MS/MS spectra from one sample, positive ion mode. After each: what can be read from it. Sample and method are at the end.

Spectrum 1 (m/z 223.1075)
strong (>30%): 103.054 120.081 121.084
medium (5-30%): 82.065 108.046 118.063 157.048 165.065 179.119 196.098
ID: Ion C11H15N2O3+, likely [M+H]+ of C11H14N2O3; structure open. Likely class: Carboxylic acids and derivatives. Confidence 0.95. Elutes at 0.8 min.
Ranked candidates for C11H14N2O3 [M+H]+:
Glycyl-phenylalanine, NCC(=O)NC(Cc1ccccc1)C(=O)O (0.11)
other (0.89)
Annotated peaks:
82.065 C5H8N+
103.054 C8H7+
120.081 C8H10N+
165.065 C8H9N2O2+ (loss of C3H6O)
196.098 C10H14NO3+ (loss of HCN)

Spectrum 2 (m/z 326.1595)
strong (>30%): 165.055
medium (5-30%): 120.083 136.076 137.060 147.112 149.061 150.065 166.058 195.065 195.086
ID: The ion is C16H24NO6+. Confidence 0.91. Elutes at 2.5 min.
Annotated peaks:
136.076 C8H10NO+
137.060 C8H9O2+
149.061 C9H9O2+
165.055 C9H9O3+
195.065 C10H11O4+
195.086 C7H15O6+

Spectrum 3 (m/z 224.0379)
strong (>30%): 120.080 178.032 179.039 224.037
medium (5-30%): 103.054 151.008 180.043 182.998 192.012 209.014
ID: Ion C10H10NO3S+, likely [M+H]+ of C10H9NO3S; structure open. Confidence 0.96. Elutes at 3.3 min.
Annotated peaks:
103.054 C8H7+
120.080 C8H10N+
178.032 C9H8NOS+ (loss of CH2O2)
179.039 C9H9NOS+•
182.998 C7H5NO3S+•
192.012 C9H6NO2S+ (loss of CH4O)
209.014 C9H7NO3S+•
224.037 precursor

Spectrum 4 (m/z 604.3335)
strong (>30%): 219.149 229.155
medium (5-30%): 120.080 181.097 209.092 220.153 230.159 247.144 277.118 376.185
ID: Ion C30H46N5O8+, likely [M+H]+ of C30H45N5O8; structure open. Likely class: Polypeptides. Confidence 0.97. Elutes at 3.5 min.
Ranked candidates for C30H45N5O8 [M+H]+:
CC(C)CC(NC(=O)C1CCCN1C(=O)C(CCC(=O)O)NC(=O)C(Cc1ccccc1)NC(=O)C(N)C(C)C)C(=O)O (in silico) (0.04)
CCC(C)C(NC(=O)C1CCCN1C(=O)C(CCC(=O)O)NC(=O)C(Cc1ccccc1)NC(=O)C(N)C(C)C)C(=O)O (in silico) (0.04)
CCC(C)C(NC(=O)C1CCCN1C(=O)C(CCC(=O)O)NC(=O)C(NC(=O)C(N)Cc1ccccc1)C(C)C)C(=O)O (in silico) (0.03)
other (0.89)
Annotated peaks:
120.080 C8H10N+
181.097 C9H13N2O2+
209.092 C10H13N2O3+
219.149 C13H19N2O+
229.155 C11H21N2O3+
247.144 C14H19N2O2+
277.118 C14H17N2O4+

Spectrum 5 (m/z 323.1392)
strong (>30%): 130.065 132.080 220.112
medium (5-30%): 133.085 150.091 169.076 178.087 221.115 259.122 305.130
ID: Ion C19H19N2O3+, likely [M+H]+ of C19H18N2O3; structure open. Confidence 0.92. Elutes at 3.7 min.
Ranked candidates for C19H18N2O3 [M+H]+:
O=C(CNC(Cc1ccccc1)C(=O)O)c1c[nH]c2ccccc12 (in silico) (0.16)
other (0.84)
Annotated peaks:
130.065 C9H8N+
132.080 C9H10N+
150.091 C9H12NO+
169.076 C11H9N2+
178.087 C10H12NO2+
220.112 C16H14N+

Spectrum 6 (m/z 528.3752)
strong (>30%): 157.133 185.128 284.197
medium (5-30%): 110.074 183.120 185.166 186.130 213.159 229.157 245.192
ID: Ion C26H50N5O6+, likely [M+H]+ of C26H49N5O6; structure open. Confidence 0.96. Elutes at 3.9 min.
Annotated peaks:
157.133 C8H17N2O+
185.128 C9H17N2O2+
185.166 C10H21N2O+
213.159 C11H21N2O2+
284.197 C14H26N3O3+

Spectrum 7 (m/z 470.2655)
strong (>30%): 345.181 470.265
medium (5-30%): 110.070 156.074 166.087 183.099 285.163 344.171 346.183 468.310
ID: Unassigned. Elutes at 3.9 min.

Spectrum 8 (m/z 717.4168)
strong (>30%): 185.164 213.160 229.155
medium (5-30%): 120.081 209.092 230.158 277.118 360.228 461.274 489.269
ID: Ion C36H57N6O9+, likely [M+H]+ of C36H56N6O9; structure open. Confidence 0.99. Elutes at 4.0 min.
Annotated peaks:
120.081 C8H10N+
185.164 C10H21N2O+
209.092 C10H13N2O3+
213.160 C11H21N2O2+
229.155 C11H21N2O3+
277.118 C14H17N2O4+
360.228 C20H30N3O3+
461.274 C23H41O9+
489.269 C22H39N3O9+•

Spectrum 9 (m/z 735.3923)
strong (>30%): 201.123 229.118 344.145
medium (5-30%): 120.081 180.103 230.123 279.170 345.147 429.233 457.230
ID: Ion C35H55N6O11+, likely [M+H]+ of C35H54N6O11; structure open. Confidence 0.96. Elutes at 4.3 min.
Annotated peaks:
120.081 C8H10N+
201.123 C9H17N2O3+
229.118 C10H17N2O4+
279.170 C15H23N2O3+
344.145 C14H22N3O7+
429.233 C18H37O11+
457.230 C20H33N4O8+

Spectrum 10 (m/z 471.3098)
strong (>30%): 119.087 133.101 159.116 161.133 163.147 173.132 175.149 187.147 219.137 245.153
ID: The ion is C29H43O5+. Confidence 0.99. Elutes at 4.7 min.
Annotated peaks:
133.101 C10H13+
159.116 C12H15+
161.133 C12H17+
173.132 C13H17+
175.149 C13H19+
245.153 C16H21O2+

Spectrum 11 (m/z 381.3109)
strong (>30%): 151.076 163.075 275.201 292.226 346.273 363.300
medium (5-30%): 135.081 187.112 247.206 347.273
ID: Ion formula probably C22H41N2O3+. Confidence 0.55. Elutes at 5.1 min.
Annotated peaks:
135.081 C9H11O+
151.076 C9H11O2+
163.075 C10H11O2+
187.112 C13H15O+
247.206 C17H27O+
292.226 C18H30NO2+ (loss of C4H11NO)
346.273 C22H36NO2+ (loss of H2O + NH3)
363.300 C22H39N2O2+ (loss of H2O)

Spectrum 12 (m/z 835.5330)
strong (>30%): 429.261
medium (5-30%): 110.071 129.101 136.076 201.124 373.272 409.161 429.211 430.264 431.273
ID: The ion is C48H76NaO10+. Confidence 0.94. Elutes at 5.2 min.
Annotated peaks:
201.124 C12H18NaO+
373.272 C22H38NaO3+
409.161 C22H26NaO6+
429.261 C24H38NaO5+
431.273 C33H35+

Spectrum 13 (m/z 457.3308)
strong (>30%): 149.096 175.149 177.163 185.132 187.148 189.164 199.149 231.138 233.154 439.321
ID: Level 3: related to the [M+H]+ ion of Betulonic acid, C=C(C)C1CCC2(C(=O)O)CCC3(C)C(CCC4C5(C)CCC(=O)C(C)(C)C5CCC43C)C12, with +O -CH2 (+1.9793 Da). (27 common, 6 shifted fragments) So [M+H]+ of C29H44O4. The link is tentative. Elutes at 6.4 min.
Annotated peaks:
149.096 C10H13O+
175.149 C13H19+
177.163 C13H21+
185.132 C14H17+
187.148 C14H19+
189.164 C14H21+
233.154 C15H21O2+
439.321 C29H43O3+ (loss of H2O)

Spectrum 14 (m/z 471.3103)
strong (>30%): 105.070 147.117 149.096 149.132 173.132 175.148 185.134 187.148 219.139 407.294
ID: The ion is C29H43O5+. Confidence 0.99. Elutes at 6.6 min.
Annotated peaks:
105.070 C8H9+
147.117 C11H15+
149.096 C10H13O+
149.132 C11H17+
173.132 C13H17+
175.148 C13H19+
187.148 C14H19+
219.139 C14H19O2+
407.294 C28H39O2+ (loss of CH2O2 + H2O)

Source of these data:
Organism or sample type: Mus musculus
Instrument: impact
Study design: Mouse caecum tissue extracts were profiled by untargeted LC-MS/MS to study metabolites linked to intestinal FXR agonism and colon cancer. Runs include healthy caecum samples, colorectal cancer samples, solvent blanks, wash runs and standard mixes.
Sample: health: healthy; extract: methanol-water (1:1); material: caecum tissue; method: C18 RP-UHPLC, Bruker Maxis Impact, positive ESI
Data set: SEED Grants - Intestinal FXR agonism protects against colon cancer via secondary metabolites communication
